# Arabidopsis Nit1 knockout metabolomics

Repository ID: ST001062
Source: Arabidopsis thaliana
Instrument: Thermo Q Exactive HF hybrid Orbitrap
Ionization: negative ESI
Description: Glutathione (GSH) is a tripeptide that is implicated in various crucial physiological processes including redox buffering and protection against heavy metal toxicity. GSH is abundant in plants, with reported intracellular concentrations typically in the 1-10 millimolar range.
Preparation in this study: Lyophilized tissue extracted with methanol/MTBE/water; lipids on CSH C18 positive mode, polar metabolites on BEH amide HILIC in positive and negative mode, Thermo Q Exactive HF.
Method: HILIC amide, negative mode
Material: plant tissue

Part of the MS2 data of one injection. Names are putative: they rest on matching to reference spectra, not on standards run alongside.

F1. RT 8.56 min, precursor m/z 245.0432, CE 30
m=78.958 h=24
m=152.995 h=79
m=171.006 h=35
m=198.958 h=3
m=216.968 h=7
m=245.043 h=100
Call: Composition C6H14O8P-; not identified further.
Peaks: 78.958 O3P- (C6H14O5 lost) | 152.995 C3H6O5P- (C3H8O3 lost) | 171.006 C3H8O6P- (C3H6O2 lost) | 245.043 C6H14O8P- (precursor)

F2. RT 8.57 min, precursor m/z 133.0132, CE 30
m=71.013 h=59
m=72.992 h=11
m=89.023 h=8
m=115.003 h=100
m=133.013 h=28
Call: Composition C4H5O5-; not identified further.
Peaks: 71.013 C3H3O2- (CH2O3 lost) | 72.992 C2HO3- (C2H4O2 lost) | 89.023 C3H5O3- (CO2 lost) | 115.003 C4H3O4- (H2O lost) | 133.013 C4H5O5- (precursor)

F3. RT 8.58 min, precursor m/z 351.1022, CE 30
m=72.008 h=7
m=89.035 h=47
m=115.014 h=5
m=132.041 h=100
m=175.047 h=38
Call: Composition C8H15N8O8-; not identified further. Likely class: Carboxylic acids and derivatives.
Peaks: 72.008 C2H2NO2- | 89.035 C2H5N2O2- | 115.014 C3H3N2O3- | 132.041 C3H6N3O3-

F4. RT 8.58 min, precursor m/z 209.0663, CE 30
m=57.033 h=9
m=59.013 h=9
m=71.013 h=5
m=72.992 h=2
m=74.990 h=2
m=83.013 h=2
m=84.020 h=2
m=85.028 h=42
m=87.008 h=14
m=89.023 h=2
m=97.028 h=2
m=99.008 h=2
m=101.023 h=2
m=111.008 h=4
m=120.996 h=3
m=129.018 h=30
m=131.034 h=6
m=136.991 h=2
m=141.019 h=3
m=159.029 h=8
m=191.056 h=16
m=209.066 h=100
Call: Ion C7H13O7-, likely [M-H]- of C7H14O7; structure open.
Candidates for C7H14O7 [M-H]-, with the chance of each: 2,4,5,6-tetrahydroxy-3-methoxyhexanoic acid, COC(C(O)C(=O)O)C(O)C(O)CO (in silico) 12% | COC(CO)C(O)C(O)C(O)C(=O)O (in silico) 3% | not listed 85%
Peaks: 57.033 C3H5O- (C4H8O6 lost) | 59.013 C2H3O2- (C5H10O5 lost) | 71.013 C3H3O2- (C4H10O5 lost) | 72.992 C2HO3- (C5H12O4 lost) | 83.013 C4H3O2- (C3H10O5 lost) | 85.028 C4H5O2- (C3H8O5 lost) | 87.008 C3H3O3- (C4H10O4 lost) | 89.023 C3H5O3- (C4H8O4 lost) | 97.028 C5H5O2- (C2H8O5 lost) | 99.008 C4H3O3- (C3H10O4 lost) | 101.023 C4H5O3- (C3H8O4 lost) | 111.008 C5H3O3- (C2H10O4 lost) | 129.018 C5H5O4- (C2H8O3 lost) | 131.034 C5H7O4- (C2H6O3 lost) | 141.019 C6H5O4- (CH8O3 lost) | 159.029 C6H7O5- (CH6O2 lost) | 191.056 C7H11O6- (H2O lost) | 209.066 C7H13O7- (precursor)

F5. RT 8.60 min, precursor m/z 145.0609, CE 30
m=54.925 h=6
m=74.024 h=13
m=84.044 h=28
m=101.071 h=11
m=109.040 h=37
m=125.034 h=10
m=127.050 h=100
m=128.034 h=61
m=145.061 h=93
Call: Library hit: Glutamine; C5H10N2O3; [M-H]-; C(N)(CCC(=N)O)C(=O)O. Ambiguous: Ala-gly (CC(N)C(=O)NCC(=O)O) fits too. (Organic acids and derivatives > Carboxylic acids and derivatives).
Peaks: 74.024 C2H4NO2- (C3H5NO lost) | 84.044 C4H6NO- (CH3NO2 lost) | 101.071 C4H9N2O- (CO2 lost) | 109.040 C5H5N2O- (2 H2O lost) | 127.050 C5H7N2O2- (H2O lost) | 128.034 C5H6NO3- (NH3 lost) | 145.061 C5H9N2O3- (precursor)

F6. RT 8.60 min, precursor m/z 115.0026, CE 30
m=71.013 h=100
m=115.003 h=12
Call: Composition C4H3O4-; not identified further. May be an in-source fragment.
Peaks: 71.013 C3H3O2- (CO2 lost) | 115.003 C4H3O4- (precursor)

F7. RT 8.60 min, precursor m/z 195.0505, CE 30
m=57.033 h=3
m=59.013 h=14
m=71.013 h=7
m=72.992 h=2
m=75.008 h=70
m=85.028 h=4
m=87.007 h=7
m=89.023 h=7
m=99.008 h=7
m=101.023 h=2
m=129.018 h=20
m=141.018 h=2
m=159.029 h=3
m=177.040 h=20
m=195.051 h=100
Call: Level 3: C6H12O7 | [M-H]- | Gluconic acid or isomer | O=C(O)C(O)C(O)C(O)C(O)CO. Class: Organic oxygen compounds > Organooxygen compounds.
Peaks: 57.033 C3H5O- (C3H6O6 lost) | 59.013 C2H3O2- (C4H8O5 lost) | 71.013 C3H3O2- (C3H8O5 lost) | 72.992 C2HO3- (C4H10O4 lost) | 75.008 C2H3O3- (C4H8O4 lost) | 85.028 C4H5O2- (C2H6O5 lost) | 87.007 C3H3O3- (C3H8O4 lost) | 89.023 C3H5O3- (C3H6O4 lost) | 99.008 C4H3O3- (C2H8O4 lost) | 129.018 C5H5O4- (CH6O3 lost) | 159.029 C6H7O5- (2 H2O lost) | 177.040 C6H9O6- (H2O lost) | 195.051 C6H11O7- (precursor)

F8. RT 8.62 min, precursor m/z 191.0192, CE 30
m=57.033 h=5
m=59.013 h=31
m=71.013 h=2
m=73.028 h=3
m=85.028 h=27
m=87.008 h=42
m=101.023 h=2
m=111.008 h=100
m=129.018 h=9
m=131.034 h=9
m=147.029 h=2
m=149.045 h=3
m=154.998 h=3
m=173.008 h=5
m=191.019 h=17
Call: Ion C6H7O7-, likely [M-H]- of C6H8O7; structure open.
Candidates for C6H8O7 [M-H]-, with the chance of each: Citric acid, O=C(O)CC(O)(CC(=O)O)C(=O)O 44% | Isocitric acid, O=C(O)CC(C(=O)O)C(O)C(=O)O 8% | 2,3,4,5-tetrahydroxy-6-oxohex-2-enoic acid, O=CC(O)C(O)C(O)=C(O)C(=O)O 7% | not listed 41%
Peaks: 57.033 C3H5O- (C3H2O6 lost) | 59.013 C2H3O2- (C4H4O5 lost) | 85.028 C4H5O2- (C2H2O5 lost) | 87.008 C3H3O3- (C3H4O4 lost) | 111.008 C5H3O3- (CH4O4 lost) | 129.018 C5H5O4- (CH2O3 lost) | 173.008 C6H5O6- (H2O lost) | 191.019 C6H7O7- (precursor)

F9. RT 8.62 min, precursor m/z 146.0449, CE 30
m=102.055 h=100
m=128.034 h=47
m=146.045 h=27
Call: [M-H]- of C5H9NO4: glutamic acid, NC(CCC(=O)O)C(=O)O. Likely class: Carboxylic acids and derivatives.
Candidates for C5H9NO4 [M-H]-, with the chance of each: glutamic acid, NC(CCC(=O)O)C(=O)O 96% | not listed 4%
Peaks: 102.055 C4H8NO2- (CO2 lost) | 128.034 C5H6NO3- (H2O lost) | 146.045 C5H8NO4- (precursor)

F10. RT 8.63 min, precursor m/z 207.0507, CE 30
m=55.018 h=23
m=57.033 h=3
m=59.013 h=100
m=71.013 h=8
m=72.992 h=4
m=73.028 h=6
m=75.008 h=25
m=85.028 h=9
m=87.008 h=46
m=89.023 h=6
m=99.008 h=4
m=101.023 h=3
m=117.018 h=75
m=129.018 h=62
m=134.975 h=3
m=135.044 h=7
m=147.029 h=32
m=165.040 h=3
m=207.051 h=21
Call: Composition C7H11O7-; not identified further.
Peaks: 55.018 C3H3O- (C4H8O6 lost) | 59.013 C2H3O2- (C5H8O5 lost) | 71.013 C3H3O2- (C4H8O5 lost) | 73.028 C3H5O2- (C4H6O5 lost) | 75.008 C2H3O3- (C5H8O4 lost) | 85.028 C4H5O2- (C3H6O5 lost) | 87.008 C3H3O3- (C4H8O4 lost) | 89.023 C3H5O3- (C4H6O4 lost) | 117.018 C4H5O4- (C3H6O3 lost) | 129.018 C5H5O4- (C2H6O3 lost) | 147.029 C5H7O5- (C2H4O2 lost) | 207.051 C7H11O7- (precursor)

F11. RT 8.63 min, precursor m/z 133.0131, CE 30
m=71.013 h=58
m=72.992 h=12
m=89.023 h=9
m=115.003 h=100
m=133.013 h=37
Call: Composition C4H5O5-; not identified further.
Peaks: 71.013 C3H3O2- (CH2O3 lost) | 72.992 C2HO3- (C2H4O2 lost) | 89.023 C3H5O3- (CO2 lost) | 115.003 C4H3O4- (H2O lost) | 133.013 C4H5O5- (precursor)

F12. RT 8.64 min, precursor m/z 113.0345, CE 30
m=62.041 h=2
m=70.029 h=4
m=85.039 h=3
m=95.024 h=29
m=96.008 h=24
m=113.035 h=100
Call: Composition C4H5N2O2-; not identified further.
Peaks: 70.029 C3H4NO- (HNCO lost) | 85.039 C3H5N2O- (CO lost) | 95.024 C4H3N2O- (H2O lost) | 96.008 C4H2NO2- (NH3 lost) | 113.035 C4H5N2O2- (precursor)

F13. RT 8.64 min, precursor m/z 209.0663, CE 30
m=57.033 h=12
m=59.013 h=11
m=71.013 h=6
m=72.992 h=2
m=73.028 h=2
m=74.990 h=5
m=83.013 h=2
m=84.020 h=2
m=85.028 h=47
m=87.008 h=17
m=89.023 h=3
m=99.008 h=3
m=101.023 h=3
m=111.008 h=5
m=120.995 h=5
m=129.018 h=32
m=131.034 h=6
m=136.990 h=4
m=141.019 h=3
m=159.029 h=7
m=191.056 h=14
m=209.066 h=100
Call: Composition C7H13O7-; not identified further.
Peaks: 57.033 C3H5O- (C4H8O6 lost) | 59.013 C2H3O2- (C5H10O5 lost) | 71.013 C3H3O2- (C4H10O5 lost) | 83.013 C4H3O2- (C3H10O5 lost) | 85.028 C4H5O2- (C3H8O5 lost) | 87.008 C3H3O3- (C4H10O4 lost) | 89.023 C3H5O3- (C4H8O4 lost) | 99.008 C4H3O3- (C3H10O4 lost) | 101.023 C4H5O3- (C3H8O4 lost) | 111.008 C5H3O3- (C2H10O4 lost) | 129.018 C5H5O4- (C2H8O3 lost) | 131.034 C5H7O4- (C2H6O3 lost) | 141.019 C6H5O4- (CH8O3 lost) | 159.029 C6H7O5- (CH6O2 lost) | 191.056 C7H11O6- (H2O lost) | 209.066 C7H13O7- (precursor)

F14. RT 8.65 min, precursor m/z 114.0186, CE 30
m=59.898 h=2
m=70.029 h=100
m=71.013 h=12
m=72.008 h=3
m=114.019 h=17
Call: Ion C4H4NO3-, likely [M-H]- of C4H5NO3; structure open.
Candidates for C4H5NO3 [M-H]-, with the chance of each: Maleamic acid, NC(=O)C=CC(=O)O 32% | 4-oxoazetidine-2-carboxylic acid, O=C1CC(C(=O)O)N1 4% | not listed 64%
Peaks: 70.029 C3H4NO- (CO2 lost) | 71.013 C3H3O2- (HNCO lost) | 114.019 C4H4NO3- (precursor)

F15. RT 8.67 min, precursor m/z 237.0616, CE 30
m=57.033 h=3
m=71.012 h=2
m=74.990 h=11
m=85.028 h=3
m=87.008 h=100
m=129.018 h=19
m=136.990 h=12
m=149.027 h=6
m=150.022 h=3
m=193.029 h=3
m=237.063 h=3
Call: Composition C8H13O8-; not identified further.
Peaks: 87.008 C3H3O3- (C5H10O5 lost) | 129.018 C5H5O4- (C3H8O4 lost)

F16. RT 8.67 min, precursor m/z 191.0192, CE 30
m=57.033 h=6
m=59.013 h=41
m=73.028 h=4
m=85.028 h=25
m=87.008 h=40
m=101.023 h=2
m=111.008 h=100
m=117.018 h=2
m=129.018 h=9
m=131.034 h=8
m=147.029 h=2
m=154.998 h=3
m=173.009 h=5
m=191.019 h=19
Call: Ion C6H7O7-, likely [M-H]- of C6H8O7; structure open.
Candidates for C6H8O7 [M-H]-, with the chance of each: Citric acid, O=C(O)CC(O)(CC(=O)O)C(=O)O 44% | Isocitric acid, O=C(O)CC(C(=O)O)C(O)C(=O)O 8% | 2,3,4,5-tetrahydroxy-6-oxohex-2-enoic acid, O=CC(O)C(O)C(O)=C(O)C(=O)O 7% | not listed 41%
Peaks: 57.033 C3H5O- (C3H2O6 lost) | 59.013 C2H3O2- (C4H4O5 lost) | 85.028 C4H5O2- (C2H2O5 lost) | 87.008 C3H3O3- (C3H4O4 lost) | 111.008 C5H3O3- (CH4O4 lost) | 129.018 C5H5O4- (CH2O3 lost) | 173.009 C6H5O6- (H2O lost) | 191.019 C6H7O7- (precursor)

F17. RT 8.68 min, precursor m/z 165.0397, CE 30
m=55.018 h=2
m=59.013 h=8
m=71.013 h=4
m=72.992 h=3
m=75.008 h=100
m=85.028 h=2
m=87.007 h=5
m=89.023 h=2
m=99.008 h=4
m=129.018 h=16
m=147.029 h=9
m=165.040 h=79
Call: Composition C5H9O6-; not identified further. Likely class: Organooxygen compounds.
Peaks: 59.013 C2H3O2- (C3H6O4 lost) | 75.008 C2H3O3- (C3H6O3 lost) | 87.007 C3H3O3- (C2H6O3 lost) | 99.008 C4H3O3- (CH6O3 lost) | 129.018 C5H5O4- (2 H2O lost) | 147.029 C5H7O5- (H2O lost) | 165.040 C5H9O6- (precursor)

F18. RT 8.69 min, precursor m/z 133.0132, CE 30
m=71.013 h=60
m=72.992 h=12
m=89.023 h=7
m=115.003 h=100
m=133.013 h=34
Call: Composition C4H5O5-; not identified further.
Peaks: 71.013 C3H3O2- (CH2O3 lost) | 72.992 C2HO3- (C2H4O2 lost) | 89.023 C3H5O3- (CO2 lost) | 115.003 C4H3O4- (H2O lost) | 133.013 C4H5O5- (precursor)

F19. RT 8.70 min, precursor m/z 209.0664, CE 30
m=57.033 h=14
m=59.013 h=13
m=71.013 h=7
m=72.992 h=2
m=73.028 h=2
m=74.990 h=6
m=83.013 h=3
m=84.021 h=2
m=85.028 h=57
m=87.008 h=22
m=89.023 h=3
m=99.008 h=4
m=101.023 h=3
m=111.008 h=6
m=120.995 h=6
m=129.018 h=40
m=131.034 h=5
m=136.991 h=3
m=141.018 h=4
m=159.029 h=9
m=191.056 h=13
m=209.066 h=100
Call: Ion C7H13O7-, likely [M-H]- of C7H14O7; structure open.
Candidates for C7H14O7 [M-H]-, with the chance of each: 2,4,5,6-tetrahydroxy-3-methoxyhexanoic acid, COC(C(O)C(=O)O)C(O)C(O)CO (in silico) 12% | COC(CO)C(O)C(O)C(O)C(=O)O (in silico) 3% | not listed 85%
Peaks: 57.033 C3H5O- (C4H8O6 lost) | 59.013 C2H3O2- (C5H10O5 lost) | 71.013 C3H3O2- (C4H10O5 lost) | 72.992 C2HO3- (C5H12O4 lost) | 83.013 C4H3O2- (C3H10O5 lost) | 85.028 C4H5O2- (C3H8O5 lost) | 87.008 C3H3O3- (C4H10O4 lost) | 89.023 C3H5O3- (C4H8O4 lost) | 99.008 C4H3O3- (C3H10O4 lost) | 101.023 C4H5O3- (C3H8O4 lost) | 111.008 C5H3O3- (C2H10O4 lost) | 129.018 C5H5O4- (C2H8O3 lost) | 131.034 C5H7O4- (C2H6O3 lost) | 141.018 C6H5O4- (CH8O3 lost) | 159.029 C6H7O5- (CH6O2 lost) | 191.056 C7H11O6- (H2O lost) | 209.066 C7H13O7- (precursor)

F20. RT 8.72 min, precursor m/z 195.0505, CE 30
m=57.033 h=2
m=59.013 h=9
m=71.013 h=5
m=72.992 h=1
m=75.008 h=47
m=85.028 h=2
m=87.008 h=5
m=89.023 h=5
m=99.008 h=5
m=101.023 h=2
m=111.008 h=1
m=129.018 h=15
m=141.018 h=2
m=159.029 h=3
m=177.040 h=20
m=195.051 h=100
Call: Tentative: Gluconic acid (C6H12O7, [M-H]-), C(O)(C(=O)O)C(O)C(O)C(O)CO, or a close isomer. Belongs to Organooxygen compounds.
Peaks: 57.033 C3H5O- (C3H6O6 lost) | 59.013 C2H3O2- (C4H8O5 lost) | 71.013 C3H3O2- (C3H8O5 lost) | 72.992 C2HO3- (C4H10O4 lost) | 75.008 C2H3O3- (C4H8O4 lost) | 85.028 C4H5O2- (C2H6O5 lost) | 87.008 C3H3O3- (C3H8O4 lost) | 89.023 C3H5O3- (C3H6O4 lost) | 99.008 C4H3O3- (C2H8O4 lost) | 129.018 C5H5O4- (CH6O3 lost) | 159.029 C6H7O5- (2 H2O lost) | 177.040 C6H9O6- (H2O lost) | 195.051 C6H11O7- (precursor)
